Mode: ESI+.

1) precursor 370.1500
(215.107) 217 (C14H15O2+)
(243.101) 271 (C15H15O3+)
(261.111) 245 (C15H17O4+)
(271.096) 291 (C16H15O4+)
(271.132) 321
(289.106) 561 (C16H17O5+)
(289.142) 385
(299.127) 255
(307.117) 517 (C16H19O6+)
(317.101) 493 (C17H17O6+)
(317.138) 627
(334.129) 232 (C17H20NO6+)
(335.112) 1000 (C17H19O7+)
(335.149) 744
(352.140) 354 (C17H22NO7+)
(352.174) 192
(353.123) 756 (C17H21O8+)
(353.161) 450
Ion formula C17H24NO8+; adduct and structure open. Eluted at 3.7 min.

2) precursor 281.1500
(81.070) 56 (C6H9+)
(85.065) 53 (C5H9O+)
(87.044) 53 (C4H7O2+)
(93.070) 59 (C7H9+)
(96.081) 63 (C6H10N+)
(122.060) 72 (C7H8NO+)
(124.075) 160 (C7H10NO+)
(175.111) 61 (C12H15O+)
(189.090) 53 (C12H13O2+)
(190.122) 67 (C12H16NO+)
(208.133) 99 (C12H18NO2+)
(217.084) 57
(217.121) 72
(236.128) 94 (C13H18NO3+)
(253.154) 93 (C13H21N2O3+)
(263.137) 148
(264.122) 129 (C14H18NO4+)
(281.148) 1000 (precursor)
Ion formula C14H21N2O4+; adduct and structure open. Eluted at 3.6 min.

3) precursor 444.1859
(208.169) 563 (C13H22NO+)
(299.127) 404 (C18H19O4+)
(317.138) 369 (C18H21O5+)
(327.122) 430 (C19H19O5+)
(345.096) 340 (C18H17O7+)
(345.133) 748 (C19H21O6+)
(349.128) 305 (C18H21O7+)
(363.106) 530 (C18H19O8+)
(363.144) 625 (C19H23O7+)
(373.128) 618 (C20H21O7+)
(381.112) 317
(391.099) 372
(391.138) 1000 (C20H23O8+)
(408.239) 565
(409.110) 581
(409.150) 964 (C20H25O9+)
(426.249) 683
(427.169) 293
Ion formula C20H30NO10+; adduct and structure open. Eluted at 3.6 min.

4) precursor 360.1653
(191.106) 187 (C12H15O2+)
(215.106) 243 (C14H15O2+)
(219.101) 257 (C13H15O3+)
(233.117) 259 (C14H17O3+)
(243.101) 204 (C15H15O3+)
(261.112) 536 (C15H17O4+)
(265.106) 183 (C14H17O5+)
(279.086) 259 (C14H15O6+)
(279.122) 619 (C15H19O5+)
(289.106) 366 (C16H17O5+)
(297.096) 278 (C14H17O7+)
(297.132) 345 (C15H21O6+)
(307.080) 214
(307.116) 808 (C16H19O6+)
(307.153) 207
(325.090) 341
(325.127) 1000 (C16H21O7+)
(343.138) 320 (C16H23O8+)
Ion C16H26NO8+, likely [M+NH4]+ of C16H22O8; structure open. Eluted at 3.6 min.

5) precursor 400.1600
(227.106) 194 (C15H15O2+)
(229.122) 216 (C15H17O2+)
(255.101) 218 (C16H15O3+)
(273.112) 396 (C16H17O4+)
(283.132) 203
(291.122) 223 (C16H19O5+)
(301.106) 471 (C17H17O5+)
(301.143) 371
(319.117) 661 (C17H19O6+)
(319.154) 232
(329.101) 320 (C18H17O6+)
(329.138) 261
(337.127) 425 (C17H21O7+)
(347.112) 683 (C18H19O7+)
(347.149) 468
(365.123) 1000 (C18H21O8+)
(365.160) 380
(383.133) 550 (C18H23O9+)
Ion formula C18H26NO9+; adduct and structure open. Eluted at 3.6 min.

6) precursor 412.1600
(285.111) 358 (C17H17O4+)
(313.106) 353 (C18H17O5+)
(313.142) 286
(331.117) 594 (C18H19O6+)
(331.154) 312
(341.105) 199
(341.138) 240
(349.128) 488 (C18H21O7+)
(359.111) 627 (C19H19O7+)
(359.150) 498
(376.138) 219 (C19H22NO7+)
(377.123) 1000 (C19H21O8+)
(377.161) 520
(394.051) 591
(394.148) 229 (C19H24NO8+)
(395.130) 792
(395.172) 197
(412.161) 351 (precursor)
Ion formula C19H26NO9+; adduct and structure open. Eluted at 3.7 min.

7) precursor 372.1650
(203.106) 175 (C13H15O2+)
(231.101) 210 (C14H15O3+)
(245.117) 271 (C15H17O3+)
(255.102) 172 (C16H15O3+)
(273.113) 435 (C16H17O4+)
(273.148) 177
(291.087) 177
(291.123) 586 (C16H19O5+)
(301.107) 294 (C17H17O5+)
(301.143) 200
(309.097) 177 (C15H17O7+)
(309.133) 365 (C16H21O6+)
(319.118) 740 (C17H19O6+)
(319.155) 316
(337.091) 247
(337.129) 1000 (C17H21O7+)
(337.165) 260
(355.140) 519
Ion C17H26NO8+, likely [M+NH4]+ of C17H22O8; structure open. Eluted at 3.7 min.

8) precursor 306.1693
(96.081) 117 (C6H10N+)
(119.085) 21 (C9H11+)
(173.059) 19 (C11H9O2+)
(177.090) 21 (C11H13O2+)
(205.085) 35 (C12H13O3+)
(207.101) 33 (C12H15O3+)
(214.086) 24
(225.112) 26 (C12H17O4+)
(228.138) 79 (C15H18NO+)
(253.107) 78
(256.133) 107 (C16H18NO2+)
(260.164) 51 (C16H22NO2+)
(271.117) 57
(274.143) 182 (C16H20NO3+)
(288.125) 25
(288.159) 179 (C17H22NO3+)
(288.194) 27
(306.169) 1000 (precursor)
Ion C17H24NO4+, likely [M+H]+ of C17H23NO4; structure open. Eluted at 3.6 min.
